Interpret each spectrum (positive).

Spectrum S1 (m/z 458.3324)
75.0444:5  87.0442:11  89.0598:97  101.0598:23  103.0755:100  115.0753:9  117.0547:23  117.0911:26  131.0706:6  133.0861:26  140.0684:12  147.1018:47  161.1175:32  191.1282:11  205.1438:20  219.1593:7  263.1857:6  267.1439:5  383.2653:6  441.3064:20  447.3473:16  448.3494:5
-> Likely formula C21H44O9 ([M+NH4]+, ion C21H48NO9+). Likely class: Organooxygen compounds. Estimated probability 0.92. tR 5.9 min.
Annotated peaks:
  75.0444 = C3H7O2+
  87.0442 = C4H7O2+
  89.0598 = C4H9O2+
  101.0598 = C5H9O2+
  103.0755 = C5H11O2+
  115.0753 = C6H11O2+
  117.0547 = C5H9O3+
  117.0911 = C6H13O2+
  131.0706 = C6H11O3+
  133.0861 = C6H13O3+
  147.1018 = C7H15O3+
  161.1175 = C8H17O3+
  191.1282 = C9H19O4+
  205.1438 = C10H21O4+
  219.1593 = C11H23O4+
  383.2653 = C18H39O8+ loss of C3H9NO
  441.3064 = C21H45O9+ loss of NH3

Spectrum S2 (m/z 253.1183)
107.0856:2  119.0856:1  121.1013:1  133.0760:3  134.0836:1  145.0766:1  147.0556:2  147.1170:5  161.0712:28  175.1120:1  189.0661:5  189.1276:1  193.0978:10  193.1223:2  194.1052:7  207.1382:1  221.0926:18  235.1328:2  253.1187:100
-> Likely formula C12H16N2O4 ([M+H]+, ion C12H17N2O4+). Estimated probability 0.99. tR 5.6 min.
Annotated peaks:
  107.0856 = C8H11+ loss of C4H6N2O4
  121.1013 = C9H13+ loss of C3H4N2O4
  133.0760 = C8H9N2+ loss of C4H8O4
  147.0556 = C8H7N2O+ loss of C4H10O3
  147.1170 = C11H15+ loss of CH2N2O4
  161.0712 = C9H9N2O+ loss of C3H8O3
  189.0661 = C10H9N2O2+ loss of C2H8O2
  193.0978 = C10H13N2O2+ loss of C2H4O2
  194.1052 = C10H14N2O2+•
  221.0926 = C11H13N2O3+ loss of CH4O
  253.1187 = C12H17N2O4+ (precursor)
Structure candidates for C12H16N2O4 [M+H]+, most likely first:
  methyl 3-[5-(3-methoxy-3-oxopropyl)pyrazin-2-yl]propanoate, COC(=O)CCc1cnc(CCC(=O)OC)cn1: 0.11
  other: 0.89

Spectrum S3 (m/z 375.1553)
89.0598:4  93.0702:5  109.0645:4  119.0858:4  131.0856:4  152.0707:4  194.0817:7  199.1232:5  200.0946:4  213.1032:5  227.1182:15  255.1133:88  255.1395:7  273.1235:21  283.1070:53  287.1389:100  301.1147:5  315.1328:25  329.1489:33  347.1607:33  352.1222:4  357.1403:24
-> Likely formula C19H22N2O6 ([M+H]+, ion C19H23N2O6+). Estimated probability 0.90. tR 5.5 min.
Annotated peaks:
  89.0598 = C4H9O2+
  93.0702 = C7H9+
  109.0645 = C7H9O+
  119.0858 = C9H11+
  131.0856 = C10H11+
  152.0707 = C8H10NO2+
  194.0817 = C10H12NO3+ loss of C9H11NO3
  199.1232 = C13H15N2+ loss of C6H8O6
  213.1032 = C13H13N2O+ loss of C6H10O5
  227.1182 = C14H15N2O+ loss of C5H8O5
  255.1133 = C15H15N2O2+ loss of C4H8O4
  273.1235 = C15H17N2O3+ loss of C4H6O3
  283.1070 = C16H15N2O3+ loss of C3H8O3
  287.1389 = C16H19N2O3+ loss of C3H4O3
  329.1489 = C18H21N2O4+ loss of CH2O2
  347.1607 = C18H23N2O5+ loss of CO
Structure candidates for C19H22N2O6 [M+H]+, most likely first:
  COC(=O)CCc1c(C=O)[nH]c(C=C2NC(=O)C(CCC(=O)O)=C2C)c1C (in silico): 0.08
  Cc1c(C=O)[nH]c(Cc2[nH]c(C=O)c(C)c2CCC(=O)O)c1CCC(=O)O: 0.04
  COC(=O)CCc1c(C=C2NC(=O)C(C)=C2CCC(=O)O)[nH]c(C=O)c1C (in silico): 0.03
  COC(=O)CCC1=C(C)C(=O)NC1=Cc1[nH]c(C=O)c(C)c1CCC(=O)O (in silico): 0.03
  other: 0.82

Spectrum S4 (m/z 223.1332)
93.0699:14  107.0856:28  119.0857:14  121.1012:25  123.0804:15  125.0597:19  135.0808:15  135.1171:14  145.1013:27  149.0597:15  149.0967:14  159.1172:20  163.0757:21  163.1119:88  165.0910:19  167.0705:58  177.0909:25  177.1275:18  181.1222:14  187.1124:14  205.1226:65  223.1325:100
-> Ion formula C13H19O3+; adduct and structure open. Estimated probability 1.00. tR 5.6 min.
Annotated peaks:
  93.0699 = C7H9+ loss of C6H10O3
  107.0856 = C8H11+ loss of C5H8O3
  119.0857 = C9H11+ loss of C4H8O3
  121.1012 = C9H13+ loss of C4H6O3
  123.0804 = C8H11O+ loss of C5H8O2
  125.0597 = C7H9O2+ loss of C6H10O
  135.0808 = C9H11O+ loss of C4H8O2
  135.1171 = C10H15+ loss of C3H4O3
  145.1013 = C11H13+ loss of C2H6O3
  149.0597 = C9H9O2+ loss of C4H10O
  149.0967 = C10H13O+ loss of C3H6O2
  159.1172 = C12H15+ loss of CH2O2 + H2O
  163.0757 = C10H11O2+ loss of C3H8O
  163.1119 = C11H15O+ loss of C2H4O2
  165.0910 = C10H13O2+ loss of C3H6O
  167.0705 = C9H11O3+ loss of C4H8
  177.0909 = C11H13O2+ loss of C2H6O
  177.1275 = C12H17O+ loss of CH2O2
  181.1222 = C11H17O2+ loss of C2H2O
  187.1124 = C13H15O+ loss of 2 H2O
  205.1226 = C13H17O2+ loss of H2O
  223.1325 = C13H19O3+ (precursor)

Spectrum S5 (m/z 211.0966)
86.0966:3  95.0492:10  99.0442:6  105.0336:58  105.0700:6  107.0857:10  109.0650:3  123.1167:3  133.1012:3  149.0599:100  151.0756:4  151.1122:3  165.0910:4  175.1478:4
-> Ion formula C11H15O4+; adduct and structure open. Likely class: Benzene and substituted derivatives. Estimated probability 1.00. tR 5.7 min.
Annotated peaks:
  95.0492 = C6H7O+ loss of C5H8O3
  99.0442 = C5H7O2+ loss of C6H8O2
  105.0336 = C7H5O+ loss of C4H10O3
  105.0700 = C8H9+ loss of C3H6O4
  107.0857 = C8H11+ loss of C3H4O4
  149.0599 = C9H9O2+ loss of C2H6O2

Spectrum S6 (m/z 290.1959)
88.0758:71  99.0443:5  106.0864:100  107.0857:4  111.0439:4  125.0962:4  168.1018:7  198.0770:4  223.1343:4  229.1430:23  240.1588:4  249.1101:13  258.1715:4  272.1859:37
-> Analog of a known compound (O=C(CCCCCCCCCO)N(CCO)CCO); mass difference +13.9793, +O -H2. 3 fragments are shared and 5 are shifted. That gives C14H27NO5 ([M+H]+). The formula is firmer than the structure. tR 5.4 min.
Annotated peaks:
  88.0758 = C4H10NO+
  106.0864 = C4H12NO2+ loss of C10H16O3
  107.0857 = C8H11+ loss of C6H17NO5
  111.0439 = C6H7O2+ loss of C8H21NO3
  125.0962 = C8H13O+ loss of C6H15NO4
  229.1430 = C12H21O4+ loss of C2H7NO
  272.1859 = C14H26NO4+ loss of H2O

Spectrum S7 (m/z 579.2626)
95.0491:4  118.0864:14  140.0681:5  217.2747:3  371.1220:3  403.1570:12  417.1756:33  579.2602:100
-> No confident match or formula. tR 5.9 min.

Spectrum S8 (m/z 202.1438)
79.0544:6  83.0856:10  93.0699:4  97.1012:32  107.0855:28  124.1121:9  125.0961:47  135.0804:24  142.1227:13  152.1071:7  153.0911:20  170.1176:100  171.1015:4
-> Ion formula C10H20NO3+; adduct and structure open. Likely class: Fatty Acyls. Estimated probability 1.00. tR 5.5 min.
Annotated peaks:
  79.0544 = C6H7+ loss of C4H13NO3
  83.0856 = C6H11+ loss of C4H9NO3
  93.0699 = C7H9+ loss of C3H11NO3
  97.1012 = C7H13+ loss of C3H7NO3
  107.0855 = C8H11+ loss of C2H9NO3
  124.1121 = C8H14N+ loss of C2H6O3
  125.0961 = C8H13O+ loss of C2H7NO2
  135.0804 = C9H11O+ loss of CH9NO2
  142.1227 = C8H16NO+ loss of C2H4O2
  152.1071 = C9H14NO+ loss of CH6O2
  153.0911 = C9H13O2+ loss of CH7NO
  170.1176 = C9H16NO2+ loss of CH4O
  171.1015 = C9H15O3+ loss of CH5N

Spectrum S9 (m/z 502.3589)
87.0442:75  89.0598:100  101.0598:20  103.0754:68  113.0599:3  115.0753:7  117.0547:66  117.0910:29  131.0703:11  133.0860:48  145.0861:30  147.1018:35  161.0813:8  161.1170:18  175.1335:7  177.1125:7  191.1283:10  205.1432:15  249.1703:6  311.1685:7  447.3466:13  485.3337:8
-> Likely formula C23H48O10 ([M+NH4]+, ion C23H52NO10+). Likely class: Organooxygen compounds. Estimated probability 0.96. tR 6.0 min.
Annotated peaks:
  87.0442 = C4H7O2+
  89.0598 = C4H9O2+
  101.0598 = C5H9O2+
  103.0754 = C5H11O2+
  115.0753 = C6H11O2+
  117.0547 = C5H9O3+
  117.0910 = C6H13O2+
  131.0703 = C6H11O3+
  133.0860 = C6H13O3+
  145.0861 = C7H13O3+
  147.1018 = C7H15O3+
  161.0813 = C7H13O4+
  161.1170 = C8H17O3+
  175.1335 = C9H19O3+
  177.1125 = C8H17O4+
  191.1283 = C9H19O4+
  205.1432 = C10H21O4+
  249.1703 = C12H25O5+
  485.3337 = C23H49O10+ loss of NH3

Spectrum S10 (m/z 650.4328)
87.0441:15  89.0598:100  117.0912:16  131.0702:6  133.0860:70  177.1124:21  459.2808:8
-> Likely formula C29H60O14 ([M+NH4]+, ion C29H64NO14+). Likely class: Organooxygen compounds. Estimated probability 0.91. tR 5.7 min.
Annotated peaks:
  87.0441 = C4H7O2+
  89.0598 = C4H9O2+
  117.0912 = C6H13O2+
  131.0702 = C6H11O3+
  133.0860 = C6H13O3+
  177.1124 = C8H17O4+
  459.2808 = C20H43O11+ loss of C9H21NO3

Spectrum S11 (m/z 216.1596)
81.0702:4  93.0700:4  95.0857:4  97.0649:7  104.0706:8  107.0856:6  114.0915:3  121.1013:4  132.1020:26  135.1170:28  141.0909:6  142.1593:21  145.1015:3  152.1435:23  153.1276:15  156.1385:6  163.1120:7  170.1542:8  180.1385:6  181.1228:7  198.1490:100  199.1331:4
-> Likely formula C11H21NO3 ([M+H]+, ion C11H22NO3+). Estimated probability 0.97. tR 5.8 min.
Annotated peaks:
  93.0700 = C7H9+ loss of C4H13NO3
  97.0649 = C6H9O+ loss of C5H13NO2
  104.0706 = C4H10NO2+ loss of C7H12O
  107.0856 = C8H11+ loss of C3H11NO3
  132.1020 = C6H14NO2+ loss of C5H8O
  135.1170 = C10H15+ loss of CH7NO3
  141.0909 = C8H13O2+ loss of C3H9NO
  142.1593 = C9H20N+ loss of C2H2O3
  152.1435 = C10H18N+ loss of CH2O2 + H2O
  153.1276 = C10H17O+ loss of CH5NO2
  156.1385 = C9H18NO+ loss of C2H4O2
  163.1120 = C11H15O+ loss of 2 H2O + NH3
  170.1542 = C10H20NO+ loss of CH2O2
  180.1385 = C11H18NO+ loss of 2 H2O
  181.1228 = C11H17O2+ loss of H2O + NH3
  198.1490 = C11H20NO2+ loss of H2O
  199.1331 = C11H19O3+ loss of NH3
Structure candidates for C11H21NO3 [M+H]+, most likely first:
  11-amino-11-oxoundecanoic acid, NC(=O)CCCCCCCCCC(=O)O (in silico): 0.19
  11-amino-2-oxoundecanoic acid, NCCCCCCCCCC(=O)C(=O)O: 0.03
  other: 0.78

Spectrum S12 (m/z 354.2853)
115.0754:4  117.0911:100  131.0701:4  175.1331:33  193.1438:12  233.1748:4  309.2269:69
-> Likely formula C17H36O6 ([M+NH4]+, ion C17H40NO6+). Likely class: Organooxygen compounds. Estimated probability 0.97. tR 5.4 min.
Annotated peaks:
  115.0754 = C6H11O2+
  117.0911 = C6H13O2+
  175.1331 = C9H19O3+ loss of C8H21NO3
  193.1438 = C9H21O4+ loss of C8H19NO2
  309.2269 = C15H33O6+ loss of C2H7N
Structure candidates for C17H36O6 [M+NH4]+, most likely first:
  CCOCC(C)OCC(C)OCC(C)OCC(C)OCC(C)O: 0.43
  CCOC(C)COC(C)COC(C)COC(C)COC(C)CO: 0.11
  CCOCCCOCCCOCCCOCCCOCCCO (in silico): 0.03
  other: 0.43

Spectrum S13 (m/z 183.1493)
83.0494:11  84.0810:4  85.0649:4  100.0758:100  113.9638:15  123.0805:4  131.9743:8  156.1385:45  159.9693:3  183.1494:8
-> Likely formula C10H18N2O ([M+H]+, ion C10H19N2O+). Estimated probability 0.94. tR 5.9 min.
Annotated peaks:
  83.0494 = C5H7O+ loss of C5H12N2
  85.0649 = C5H9O+ loss of C5H10N2
  100.0758 = C5H10NO+ loss of C5H9N
  156.1385 = C9H18NO+ loss of HCN
  183.1494 = C10H19N2O+ (precursor)

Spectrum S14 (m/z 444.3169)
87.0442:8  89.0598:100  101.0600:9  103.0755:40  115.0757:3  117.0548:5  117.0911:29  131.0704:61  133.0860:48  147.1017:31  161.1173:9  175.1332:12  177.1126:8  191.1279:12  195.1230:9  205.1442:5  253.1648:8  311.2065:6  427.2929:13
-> Likely formula C20H42O9 ([M+NH4]+, ion C20H46NO9+). Likely class: Organooxygen compounds. Estimated probability 0.91. tR 5.4 min.
Annotated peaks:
  87.0442 = C4H7O2+
  89.0598 = C4H9O2+
  101.0600 = C5H9O2+
  103.0755 = C5H11O2+
  117.0548 = C5H9O3+
  117.0911 = C6H13O2+
  131.0704 = C6H11O3+
  133.0860 = C6H13O3+
  147.1017 = C7H15O3+
  161.1173 = C8H17O3+
  175.1332 = C9H19O3+
  177.1126 = C8H17O4+
  191.1279 = C9H19O4+
  195.1230 = C8H19O5+
  205.1442 = C10H21O4+
  253.1648 = C11H25O6+ loss of C9H21NO3
  311.2065 = C14H31O7+ loss of C6H15NO2

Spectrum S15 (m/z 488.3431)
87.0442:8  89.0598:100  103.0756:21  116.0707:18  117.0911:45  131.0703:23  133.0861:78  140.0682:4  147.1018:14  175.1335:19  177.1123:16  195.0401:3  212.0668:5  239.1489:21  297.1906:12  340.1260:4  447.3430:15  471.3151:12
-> Likely formula C22H46O10 ([M+NH4]+, ion C22H50NO10+). Likely class: Organooxygen compounds. Estimated probability 0.98. tR 5.6 min.
Annotated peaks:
  87.0442 = C4H7O2+
  89.0598 = C4H9O2+
  103.0756 = C5H11O2+
  117.0911 = C6H13O2+
  131.0703 = C6H11O3+
  133.0861 = C6H13O3+
  147.1018 = C7H15O3+
  175.1335 = C9H19O3+
  177.1123 = C8H17O4+
  239.1489 = C10H23O6+
  297.1906 = C13H29O7+ loss of C9H21NO3
  471.3151 = C22H47O10+ loss of NH3
Structure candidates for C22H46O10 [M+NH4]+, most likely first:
  CC(CO)OCC(C)OCC(C)OCC(C)OCCOCCOCCOCCOCCO (in silico): 0.16
  CC(O)COC(C)COC(C)COC(C)COCCOCCOCCOCCOCCO (in silico): 0.03
  other: 0.81

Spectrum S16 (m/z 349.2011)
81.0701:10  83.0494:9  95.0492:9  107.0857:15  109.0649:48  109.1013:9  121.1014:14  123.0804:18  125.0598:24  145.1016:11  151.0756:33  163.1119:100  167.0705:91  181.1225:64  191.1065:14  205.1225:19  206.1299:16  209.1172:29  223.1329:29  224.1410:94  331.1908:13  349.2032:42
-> Ion formula C20H29O5+; adduct and structure open. Estimated probability 1.00. tR 5.6 min.
Annotated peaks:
  81.0701 = C6H9+
  83.0494 = C5H7O+
  95.0492 = C6H7O+
  107.0857 = C8H11+
  109.0649 = C7H9O+
  109.1013 = C8H13+
  121.1014 = C9H13+
  123.0804 = C8H11O+
  125.0598 = C7H9O2+
  145.1016 = C11H13+
  151.0756 = C9H11O2+ loss of C11H18O3
  163.1119 = C11H15O+ loss of C9H14O4
  167.0705 = C9H11O3+ loss of C11H18O2
  181.1225 = C11H17O2+ loss of C9H12O3
  191.1065 = C12H15O2+ loss of C8H14O3
  205.1225 = C13H17O2+ loss of C7H12O3
  206.1299 = C13H18O2+•
  209.1172 = C12H17O3+ loss of C8H12O2
  223.1329 = C13H19O3+ loss of C7H10O2
  224.1410 = C13H20O3+•
  331.1908 = C20H27O4+ loss of H2O
  349.2032 = C20H29O5+ (precursor)

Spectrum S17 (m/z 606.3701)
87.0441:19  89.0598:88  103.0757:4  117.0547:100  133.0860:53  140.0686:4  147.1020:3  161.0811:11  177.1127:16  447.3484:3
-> Ion formula probably C26H56NO14+. Estimated probability 0.51. tR 5.4 min.
Annotated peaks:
  87.0441 = C4H7O2+
  89.0598 = C4H9O2+
  117.0547 = C5H9O3+
  133.0860 = C6H13O3+
  161.0811 = C7H13O4+
  177.1127 = C8H17O4+

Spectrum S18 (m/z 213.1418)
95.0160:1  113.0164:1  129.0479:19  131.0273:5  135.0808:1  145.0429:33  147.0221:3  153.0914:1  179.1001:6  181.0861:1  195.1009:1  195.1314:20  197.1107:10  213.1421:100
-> Unknown. tR 5.9 min.

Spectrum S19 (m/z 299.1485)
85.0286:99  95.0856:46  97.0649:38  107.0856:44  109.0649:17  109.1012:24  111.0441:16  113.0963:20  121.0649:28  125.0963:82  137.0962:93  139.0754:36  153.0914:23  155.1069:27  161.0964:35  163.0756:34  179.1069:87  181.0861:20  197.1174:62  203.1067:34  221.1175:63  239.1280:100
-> Likely formula C15H22O6 ([M+H]+, ion C15H23O6+). Estimated probability 0.92. tR 6.0 min.
Annotated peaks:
  85.0286 = C4H5O2+
  95.0856 = C7H11+
  97.0649 = C6H9O+
  107.0856 = C8H11+ loss of C7H12O6
  109.0649 = C7H9O+ loss of C8H14O5
  109.1012 = C8H13+ loss of C7H10O6
  111.0441 = C6H7O2+ loss of C9H16O4
  113.0963 = C7H13O+ loss of C8H10O5
  121.0649 = C8H9O+ loss of C7H14O5
  125.0963 = C8H13O+ loss of C7H10O5
  137.0962 = C9H13O+ loss of C6H10O5
  139.0754 = C8H11O2+ loss of C7H12O4
  153.0914 = C9H13O2+ loss of C6H10O4
  155.1069 = C9H15O2+ loss of C6H8O4
  161.0964 = C11H13O+ loss of C4H10O5
  163.0756 = C10H11O2+ loss of C5H12O4
  179.1069 = C11H15O2+ loss of C4H8O4
  181.0861 = C10H13O3+ loss of C5H10O3
  197.1174 = C11H17O3+ loss of C4H6O3
  203.1067 = C13H15O2+ loss of C2H8O4
  221.1175 = C13H17O3+ loss of C2H6O3
  239.1280 = C13H19O4+ loss of C2H4O2

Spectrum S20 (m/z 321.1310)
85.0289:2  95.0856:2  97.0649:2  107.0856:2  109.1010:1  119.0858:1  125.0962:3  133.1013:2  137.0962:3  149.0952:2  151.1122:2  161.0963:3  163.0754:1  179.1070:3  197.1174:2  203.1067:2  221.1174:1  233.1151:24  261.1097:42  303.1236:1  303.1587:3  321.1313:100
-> Likely formula C15H22O6 ([M+Na]+, ion C15H22NaO6+). Estimated probability 0.94. tR 5.9 min.
Annotated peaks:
  85.0289 = C4H5O2+
  95.0856 = C7H11+
  97.0649 = C6H9O+
  107.0856 = C8H11+
  125.0962 = C8H13O+ loss of C7H9NaO5
  137.0962 = C9H13O+ loss of C6H9NaO5
  151.1122 = C10H15O+ loss of C5H7NaO5
  161.0963 = C11H13O+ loss of C4H9NaO5
  179.1070 = C11H15O2+ loss of C4H7NaO4
  197.1174 = C11H17O3+ loss of C4H5NaO3
  203.1067 = C13H15O2+ loss of C2H7NaO4
  233.1151 = C12H18NaO3+ loss of C3H4O3
  261.1097 = C13H18NaO4+ loss of C2H4O2
  321.1313 = C15H22NaO6+ (precursor)

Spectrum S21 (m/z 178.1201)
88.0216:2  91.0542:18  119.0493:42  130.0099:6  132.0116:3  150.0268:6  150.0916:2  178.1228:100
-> No annotation. tR 5.8 min.

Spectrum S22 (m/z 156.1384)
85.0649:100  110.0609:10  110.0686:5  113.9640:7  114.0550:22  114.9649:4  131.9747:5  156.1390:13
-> Ion formula C9H18NO+; adduct and structure open. Estimated probability 0.99. tR 5.8 min.
Annotated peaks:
  85.0649 = C5H9O+ loss of C4H9N
  156.1390 = C9H18NO+ (precursor)

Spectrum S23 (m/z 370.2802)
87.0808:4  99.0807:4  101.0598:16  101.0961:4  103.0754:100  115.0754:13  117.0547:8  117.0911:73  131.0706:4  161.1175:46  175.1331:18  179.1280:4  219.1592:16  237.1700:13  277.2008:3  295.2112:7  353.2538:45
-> Likely formula C17H36O7 ([M+NH4]+, ion C17H40NO7+). Likely class: Organooxygen compounds. Estimated probability 0.98. tR 5.6 min.
Annotated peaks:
  99.0807 = C6H11O+
  101.0598 = C5H9O2+
  101.0961 = C6H13O+
  103.0754 = C5H11O2+
  115.0754 = C6H11O2+
  117.0547 = C5H9O3+
  117.0911 = C6H13O2+
  131.0706 = C6H11O3+
  161.1175 = C8H17O3+
  175.1331 = C9H19O3+ loss of C8H21NO4
  237.1700 = C11H25O5+ loss of C6H15NO2
  295.2112 = C14H31O6+ loss of C3H9NO
  353.2538 = C17H37O7+ loss of NH3
Structure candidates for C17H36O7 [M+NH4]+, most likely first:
  CC(O)COC(C)COC(C)COC(C)COC(C)COCCO (in silico): 0.07
  OCCCOCCCOCCCOCCCOCCOCCCO (in silico): 0.03
  other: 0.90

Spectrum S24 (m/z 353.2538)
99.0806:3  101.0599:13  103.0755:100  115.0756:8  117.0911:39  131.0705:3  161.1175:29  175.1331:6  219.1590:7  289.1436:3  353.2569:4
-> Likely formula C17H36O7 ([M+H]+, ion C17H37O7+). Likely class: Organooxygen compounds. Estimated probability 0.98. tR 5.6 min.
Annotated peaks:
  101.0599 = C5H9O2+
  103.0755 = C5H11O2+
  115.0756 = C6H11O2+
  117.0911 = C6H13O2+
  161.1175 = C8H17O3+ loss of C9H20O4
  175.1331 = C9H19O3+ loss of C8H18O4
  219.1590 = C11H23O4+ loss of C6H14O3
  353.2569 = C17H37O7+ (precursor)
Structure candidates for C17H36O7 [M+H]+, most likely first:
  CC(O)COC(C)COC(C)COC(C)COC(C)COCCO (in silico): 0.06
  CC(CO)OCC(C)OCC(C)OCC(C)OCC(C)OCCO (in silico): 0.06
  other: 0.88

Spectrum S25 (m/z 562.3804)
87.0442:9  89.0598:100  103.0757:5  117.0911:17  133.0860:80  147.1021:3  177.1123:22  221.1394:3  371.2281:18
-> Likely formula C25H52O12 ([M+NH4]+, ion C25H56NO12+). Likely class: Organooxygen compounds. Estimated probability 0.95. tR 5.4 min.
Annotated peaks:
  87.0442 = C4H7O2+
  89.0598 = C4H9O2+
  103.0757 = C5H11O2+
  117.0911 = C6H13O2+
  133.0860 = C6H13O3+
  177.1123 = C8H17O4+
  371.2281 = C16H35O9+ loss of C9H21NO3
Structure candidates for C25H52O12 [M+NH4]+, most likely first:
  CC(C)OCCOCCOCCOCCOCCOCCOCCOCCOCCOCCOCCO: 0.06
  CCOCCOCCOCCOCCOCCOCCOCCOCCOCCOCCOCCOC: 0.05
  CC(COCCOCCOCCOCCOCCO)OCC(C)OCC(C)OCCOCCOCCO (in silico): 0.04
  other: 0.85

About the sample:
Sample origin: Pseudo-nitzschia delicatissima
MS platform: Q-Exactive
Preparation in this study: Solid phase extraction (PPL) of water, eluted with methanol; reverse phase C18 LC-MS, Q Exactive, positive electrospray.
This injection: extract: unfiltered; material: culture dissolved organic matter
Dataset: Pseudonitzschia Metabolomes
Repository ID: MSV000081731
